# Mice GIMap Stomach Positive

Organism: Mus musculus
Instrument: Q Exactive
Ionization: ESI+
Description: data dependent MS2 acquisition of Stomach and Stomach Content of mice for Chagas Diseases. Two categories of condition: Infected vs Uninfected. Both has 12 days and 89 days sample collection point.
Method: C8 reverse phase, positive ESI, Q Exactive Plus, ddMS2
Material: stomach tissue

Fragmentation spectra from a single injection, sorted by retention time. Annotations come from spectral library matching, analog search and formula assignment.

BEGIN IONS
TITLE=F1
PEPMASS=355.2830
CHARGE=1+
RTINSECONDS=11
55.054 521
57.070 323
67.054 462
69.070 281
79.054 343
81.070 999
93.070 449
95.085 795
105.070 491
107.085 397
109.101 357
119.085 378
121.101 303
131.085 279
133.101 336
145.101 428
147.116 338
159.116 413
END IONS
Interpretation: The ion is C21H39O4+.

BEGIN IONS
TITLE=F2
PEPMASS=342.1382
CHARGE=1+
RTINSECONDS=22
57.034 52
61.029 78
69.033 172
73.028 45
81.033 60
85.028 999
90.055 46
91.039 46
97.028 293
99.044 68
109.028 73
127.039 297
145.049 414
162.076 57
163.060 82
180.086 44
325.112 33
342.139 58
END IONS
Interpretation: C12H24NO10+; most likely C12H20O10 as [M+NH4]+. No structure assigned.
Candidates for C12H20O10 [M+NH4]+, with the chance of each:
- bis-fructose 2',1:2,1'-dianhydride, OCC1OC2(COC3(CO2)OC(CO)C(O)C3O)C(O)C1O (0.11)
- OCC1OC(O)C(O)C(O)C1OC1OC2COC(C2O)C1O (0.10)
- OCC1OC2OCC3(OCC(O)C(O)C3O)OC2C(O)C1O (0.10)
- OCC1OC2OC3C(OC(CO)C(O)C3O)OC2C(O)C1O (0.10)
- OCC1OC2OCC3(OC(CO)C(O)C3O)OC2C(O)C1O (0.09)
- none of these (0.50)

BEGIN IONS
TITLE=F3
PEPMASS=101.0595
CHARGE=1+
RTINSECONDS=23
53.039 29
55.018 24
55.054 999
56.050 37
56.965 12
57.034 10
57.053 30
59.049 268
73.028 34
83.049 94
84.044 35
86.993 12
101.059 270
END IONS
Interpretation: The ion is C5H9O2+. Likely class: Lactones.

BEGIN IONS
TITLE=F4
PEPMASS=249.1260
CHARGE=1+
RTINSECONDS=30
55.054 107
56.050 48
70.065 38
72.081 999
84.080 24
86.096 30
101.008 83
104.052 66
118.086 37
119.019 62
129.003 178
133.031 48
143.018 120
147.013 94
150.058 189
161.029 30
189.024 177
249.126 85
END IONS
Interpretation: C10H21N2O3S+; most likely C10H20N2O3S as [M+H]+. No structure assigned. Likely class: Carboxylic acids and derivatives.
Candidates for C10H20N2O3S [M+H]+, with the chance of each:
- CSCCC(NC(=O)C(N)C(C)C)C(=O)O (0.30)
- none of these (0.70)

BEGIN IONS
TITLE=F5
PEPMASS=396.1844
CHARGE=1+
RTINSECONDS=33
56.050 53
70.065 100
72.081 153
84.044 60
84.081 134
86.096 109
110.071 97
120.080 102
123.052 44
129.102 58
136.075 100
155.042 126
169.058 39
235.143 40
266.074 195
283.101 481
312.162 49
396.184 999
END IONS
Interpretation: C15H27N5NaO6+; most likely C15H27N5O6 as [M+Na]+. No structure assigned. Likely class: Polypeptides.

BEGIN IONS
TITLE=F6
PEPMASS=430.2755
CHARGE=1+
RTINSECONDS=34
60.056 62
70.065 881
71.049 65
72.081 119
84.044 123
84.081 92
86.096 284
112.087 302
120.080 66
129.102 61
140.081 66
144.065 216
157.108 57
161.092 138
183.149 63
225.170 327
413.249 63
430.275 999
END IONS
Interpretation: C18H36N7O5+; most likely C18H35N7O5 as [M+H]+. No structure assigned. Likely class: Polypeptides.

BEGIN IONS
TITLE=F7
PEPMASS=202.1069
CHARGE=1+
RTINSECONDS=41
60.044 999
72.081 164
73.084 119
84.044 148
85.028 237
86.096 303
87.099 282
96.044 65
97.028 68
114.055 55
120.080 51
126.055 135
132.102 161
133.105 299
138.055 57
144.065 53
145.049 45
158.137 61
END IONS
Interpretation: The ion is C9H16NO4+.

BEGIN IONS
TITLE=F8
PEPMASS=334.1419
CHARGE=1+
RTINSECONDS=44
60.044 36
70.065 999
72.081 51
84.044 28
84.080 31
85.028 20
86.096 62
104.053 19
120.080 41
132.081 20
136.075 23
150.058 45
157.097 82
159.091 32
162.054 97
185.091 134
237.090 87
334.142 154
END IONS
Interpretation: C13H24N3O5S+; most likely C13H23N3O5S as [M+H]+. No structure assigned. Likely class: Carboxylic acids and derivatives.
Candidates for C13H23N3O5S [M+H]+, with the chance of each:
- Pro-Ser-Met, CSCCC(NC(=O)C(CO)NC(=O)C1CCCN1)C(=O)O (0.43)
- none of these (0.57)

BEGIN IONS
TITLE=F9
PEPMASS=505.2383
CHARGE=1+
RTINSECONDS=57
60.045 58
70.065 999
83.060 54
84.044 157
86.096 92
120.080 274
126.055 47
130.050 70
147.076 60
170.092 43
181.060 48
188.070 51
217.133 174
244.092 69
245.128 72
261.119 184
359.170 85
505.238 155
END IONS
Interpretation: C23H33N6O7+; most likely C23H32N6O7 as [M+H]+. No structure assigned. Likely class: Polypeptides.
Candidates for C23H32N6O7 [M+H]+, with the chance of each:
- NC(=O)CCC(NC(=O)C(CC(N)=O)NC(=O)C(Cc1ccccc1)NC(=O)C1CCCN1)C(=O)O (in silico) (0.19)
- none of these (0.81)

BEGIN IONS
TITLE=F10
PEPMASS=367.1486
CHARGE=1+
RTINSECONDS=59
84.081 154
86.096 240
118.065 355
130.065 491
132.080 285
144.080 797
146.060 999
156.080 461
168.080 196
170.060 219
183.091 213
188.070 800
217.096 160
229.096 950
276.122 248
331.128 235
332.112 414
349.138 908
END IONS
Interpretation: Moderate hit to 1-beta-D-Glucopyranosyl-L-tryptophan, n1(C2OC(CO)C(O)C(O)C2O)cc(CC(N)C(=O)O)c2ccccc21; C17H22N2O7 as [M+H]+. The formula is firmer than the structure. Compound class: Nucleoside and nucleotide analogues.

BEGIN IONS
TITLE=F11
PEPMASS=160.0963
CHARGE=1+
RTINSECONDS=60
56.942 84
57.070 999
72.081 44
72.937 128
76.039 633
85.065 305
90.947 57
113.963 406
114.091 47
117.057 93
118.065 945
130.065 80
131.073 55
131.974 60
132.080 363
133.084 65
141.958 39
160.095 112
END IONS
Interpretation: C7H14NO3+; most likely C7H13NO3 as [M+H]+. No structure assigned. Likely class: Carboxylic acids and derivatives.
Candidates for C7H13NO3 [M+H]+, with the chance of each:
- Gly-C5:0, CCCCC(=O)NCC(=O)O (0.30)
- Isovalerylglycine, CC(C)CC(=O)NCC(=O)O (0.15)
- 2-methylbutyrylglycine, CCC(C)C(=O)NCC(=O)O (0.05)
- none of these (0.50)

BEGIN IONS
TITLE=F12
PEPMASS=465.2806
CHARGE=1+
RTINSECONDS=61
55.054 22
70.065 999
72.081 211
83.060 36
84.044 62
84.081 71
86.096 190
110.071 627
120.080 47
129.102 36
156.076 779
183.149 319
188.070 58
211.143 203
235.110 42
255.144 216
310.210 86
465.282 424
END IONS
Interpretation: C22H37N6O5+; most likely C22H36N6O5 as [M+H]+. No structure assigned. Likely class: Polypeptides.
Candidates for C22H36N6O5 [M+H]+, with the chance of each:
- CCC(C)C(NC(=O)C1CCCN1)C(=O)NC(C(=O)NC(Cc1cnc[nH]1)C(=O)O)C(C)C (in silico) (0.18)
- CC(C)CC(NC(=O)C1CCCN1)C(=O)NC(C(=O)NC(Cc1cnc[nH]1)C(=O)O)C(C)C (in silico) (0.05)
- none of these (0.77)

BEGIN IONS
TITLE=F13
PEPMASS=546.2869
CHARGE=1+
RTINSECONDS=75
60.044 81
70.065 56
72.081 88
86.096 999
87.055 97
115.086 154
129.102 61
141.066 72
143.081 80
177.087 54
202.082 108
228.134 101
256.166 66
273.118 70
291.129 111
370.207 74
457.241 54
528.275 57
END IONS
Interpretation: C22H40N7O9+; most likely C22H39N7O9 as [M+H]+. No structure assigned. Likely class: Polypeptides.
Candidates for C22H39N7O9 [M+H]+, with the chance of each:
- CC(C)CC(NC(=O)C(C)NC(=O)C(C)N)C(=O)NC(CC(N)=O)C(=O)NC(CO)C(=O)NC(C)C(=O)O (in silico) (0.14)
- none of these (0.86)

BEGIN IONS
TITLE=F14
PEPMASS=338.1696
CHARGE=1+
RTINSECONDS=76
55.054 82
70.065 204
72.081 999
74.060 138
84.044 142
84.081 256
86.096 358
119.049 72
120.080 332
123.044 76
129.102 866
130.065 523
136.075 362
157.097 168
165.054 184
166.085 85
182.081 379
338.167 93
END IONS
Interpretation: C16H24N3O5+; most likely C16H23N3O5 as [M+H]+. No structure assigned.
Candidates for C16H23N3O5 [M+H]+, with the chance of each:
- Val-Gly-Tyr, CC(C)C(N)C(=O)NCC(=O)NC(Cc1ccc(O)cc1)C(=O)O (0.47)
- Gly-Val-Tyr, CC(C)C(NC(=O)CN)C(=O)NC(Cc1ccc(O)cc1)C(=O)O (0.07)
- none of these (0.46)

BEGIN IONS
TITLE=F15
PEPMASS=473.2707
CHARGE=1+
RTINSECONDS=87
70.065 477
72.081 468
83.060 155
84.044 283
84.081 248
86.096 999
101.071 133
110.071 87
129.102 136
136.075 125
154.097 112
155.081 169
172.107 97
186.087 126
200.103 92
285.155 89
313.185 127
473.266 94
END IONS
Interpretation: C20H37N6O7+; most likely C20H36N6O7 as [M+H]+. No structure assigned. Likely class: Polypeptides.
Candidates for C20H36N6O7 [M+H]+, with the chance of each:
- CCC(C)C(NC(=O)C(C)NC(=O)C(N)CCC(N)=O)C(=O)NC(C)C(=O)NC(C)C(=O)O (in silico) (0.17)
- none of these (0.83)

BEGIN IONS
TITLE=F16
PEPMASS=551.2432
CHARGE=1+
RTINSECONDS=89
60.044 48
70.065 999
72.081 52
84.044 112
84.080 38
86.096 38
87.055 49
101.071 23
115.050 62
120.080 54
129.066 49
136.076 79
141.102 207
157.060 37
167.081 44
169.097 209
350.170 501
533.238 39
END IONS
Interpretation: C24H35N6O9+; most likely C24H34N6O9 as [M+H]+. No structure assigned. Likely class: Polypeptides.

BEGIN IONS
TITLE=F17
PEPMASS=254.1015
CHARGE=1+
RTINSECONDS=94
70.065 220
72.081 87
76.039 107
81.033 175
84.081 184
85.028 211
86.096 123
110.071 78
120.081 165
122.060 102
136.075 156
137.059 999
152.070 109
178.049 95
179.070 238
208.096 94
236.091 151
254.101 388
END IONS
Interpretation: The ion is C12H16NO5+.

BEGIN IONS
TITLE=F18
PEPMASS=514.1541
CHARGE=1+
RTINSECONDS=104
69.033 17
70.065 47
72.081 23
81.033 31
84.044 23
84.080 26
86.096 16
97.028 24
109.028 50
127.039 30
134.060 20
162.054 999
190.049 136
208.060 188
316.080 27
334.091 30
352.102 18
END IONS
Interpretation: The ion is C22H28NO13+.

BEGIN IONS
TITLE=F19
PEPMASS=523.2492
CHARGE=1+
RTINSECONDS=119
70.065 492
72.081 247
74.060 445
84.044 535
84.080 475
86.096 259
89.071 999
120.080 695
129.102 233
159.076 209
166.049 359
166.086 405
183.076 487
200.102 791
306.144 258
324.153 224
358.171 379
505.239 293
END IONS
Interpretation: C23H35N6O8+; most likely C23H34N6O8 as [M+H]+. No structure assigned. Likely class: Polypeptides.
Candidates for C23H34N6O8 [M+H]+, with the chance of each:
- CC(N)C(=O)NC(CCC(N)=O)C(=O)NCC(=O)NC(C(=O)NC(Cc1ccccc1)C(=O)O)C(C)O (in silico) (0.16)
- none of these (0.84)

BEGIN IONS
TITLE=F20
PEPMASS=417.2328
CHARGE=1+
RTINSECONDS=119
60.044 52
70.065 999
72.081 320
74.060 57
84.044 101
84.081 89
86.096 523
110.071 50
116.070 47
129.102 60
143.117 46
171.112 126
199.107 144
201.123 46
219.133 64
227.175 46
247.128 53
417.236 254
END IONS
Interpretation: C18H33N4O7+; most likely C18H32N4O7 as [M+H]+. No structure assigned.

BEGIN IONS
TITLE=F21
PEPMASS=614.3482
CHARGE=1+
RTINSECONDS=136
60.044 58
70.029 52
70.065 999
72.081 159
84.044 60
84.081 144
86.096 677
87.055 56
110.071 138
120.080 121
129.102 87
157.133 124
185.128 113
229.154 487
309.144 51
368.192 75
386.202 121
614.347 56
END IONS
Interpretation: C27H48N7O9+; most likely C27H47N7O9 as [M+H]+. No structure assigned. Likely class: Polypeptides.

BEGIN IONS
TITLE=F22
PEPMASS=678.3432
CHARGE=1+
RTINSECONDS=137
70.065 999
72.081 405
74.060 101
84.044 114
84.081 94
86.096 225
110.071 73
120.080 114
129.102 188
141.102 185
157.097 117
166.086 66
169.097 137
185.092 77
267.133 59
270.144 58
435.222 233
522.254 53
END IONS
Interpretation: C31H48N7O10+; most likely C31H47N7O10 as [M+H]+. No structure assigned. Likely class: Polypeptides.
Candidates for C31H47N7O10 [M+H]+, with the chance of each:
- CC(NC(=O)C1CCCN1C(=O)C(CO)NC(=O)C(NC(=O)CN)C(C)C)C(=O)NC(C(=O)NC(Cc1ccccc1)C(=O)O)C(C)O (in silico) (0.18)
- none of these (0.82)

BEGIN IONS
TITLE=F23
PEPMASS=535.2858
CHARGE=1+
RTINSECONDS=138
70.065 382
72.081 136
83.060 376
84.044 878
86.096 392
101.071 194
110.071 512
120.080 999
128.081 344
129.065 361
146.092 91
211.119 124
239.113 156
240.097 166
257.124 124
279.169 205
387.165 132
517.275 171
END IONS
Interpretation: C25H39N6O7+; most likely C25H38N6O7 as [M+H]+. No structure assigned. Likely class: Polypeptides.
Candidates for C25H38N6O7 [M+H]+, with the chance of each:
- CCC(C)C(NC(=O)C(Cc1ccccc1)NC(=O)C(CCC(N)=O)NC(=O)C(N)CCC(N)=O)C(=O)O (in silico) (0.07)
- CC(C)CC(NC(=O)C(Cc1ccccc1)NC(=O)C(CCC(N)=O)NC(=O)C(N)CCC(N)=O)C(=O)O (in silico) (0.07)
- none of these (0.86)

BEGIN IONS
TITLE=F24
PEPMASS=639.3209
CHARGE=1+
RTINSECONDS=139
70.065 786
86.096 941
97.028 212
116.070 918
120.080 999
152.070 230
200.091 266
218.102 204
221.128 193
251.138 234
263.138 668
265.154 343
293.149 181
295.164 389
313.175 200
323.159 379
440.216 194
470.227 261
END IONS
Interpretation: C30H47N4O11+; most likely C30H46N4O11 as [M+H]+. No structure assigned. Likely class: Carboxylic acids and derivatives.
Candidates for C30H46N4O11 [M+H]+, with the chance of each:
- CCC(C)C(NC(=O)C(NCC(=O)C(O)C(O)C(O)CO)C(C)O)C(=O)NC(Cc1ccccc1)C(=O)N1CCCC1C(=O)O (in silico) (0.22)
- none of these (0.78)

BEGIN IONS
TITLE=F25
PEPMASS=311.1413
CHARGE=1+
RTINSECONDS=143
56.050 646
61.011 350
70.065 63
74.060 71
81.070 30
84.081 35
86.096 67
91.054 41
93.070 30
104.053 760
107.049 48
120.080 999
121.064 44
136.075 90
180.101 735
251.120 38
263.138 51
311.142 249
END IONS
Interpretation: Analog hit: H-Met-Phe-OH | CSCCC(N)C(=O)NC(Cc1ccccc1)C(=O)O | [M+H]+ | delta +14.0157 | +CH2. (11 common, 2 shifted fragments) Formula C15H22N2O3S, [M+H]+. The formula is firmer than the structure.

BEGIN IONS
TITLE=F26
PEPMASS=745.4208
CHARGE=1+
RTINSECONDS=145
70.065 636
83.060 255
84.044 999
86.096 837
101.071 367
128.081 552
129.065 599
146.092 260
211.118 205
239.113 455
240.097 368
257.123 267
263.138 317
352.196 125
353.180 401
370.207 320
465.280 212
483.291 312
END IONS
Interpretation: C36H57N8O9+; most likely C36H56N8O9 as [M+H]+. No structure assigned. Likely class: Polypeptides.

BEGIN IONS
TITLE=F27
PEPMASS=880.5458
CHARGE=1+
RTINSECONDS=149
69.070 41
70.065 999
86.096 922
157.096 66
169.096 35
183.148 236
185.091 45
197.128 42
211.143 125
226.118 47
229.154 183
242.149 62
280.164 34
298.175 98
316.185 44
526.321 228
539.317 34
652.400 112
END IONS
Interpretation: C42H74N9O11+; most likely C42H73N9O11 as [M+H]+. No structure assigned. Likely class: Polypeptides.

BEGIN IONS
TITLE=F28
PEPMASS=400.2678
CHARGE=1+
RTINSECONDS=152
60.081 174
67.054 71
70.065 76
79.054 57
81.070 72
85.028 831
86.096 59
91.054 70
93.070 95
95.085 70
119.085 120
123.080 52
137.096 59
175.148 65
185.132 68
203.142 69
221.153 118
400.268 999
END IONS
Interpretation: acylcarnitine; CAR 14:2;O2; C21H37NO6; [M+H]+. Only the carbons, unsaturation and extra oxygens of the chain are known.

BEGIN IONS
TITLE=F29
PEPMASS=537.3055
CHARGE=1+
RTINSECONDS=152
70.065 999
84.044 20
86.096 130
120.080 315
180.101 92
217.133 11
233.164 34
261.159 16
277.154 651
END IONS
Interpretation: The ion is C30H41N4O5+.
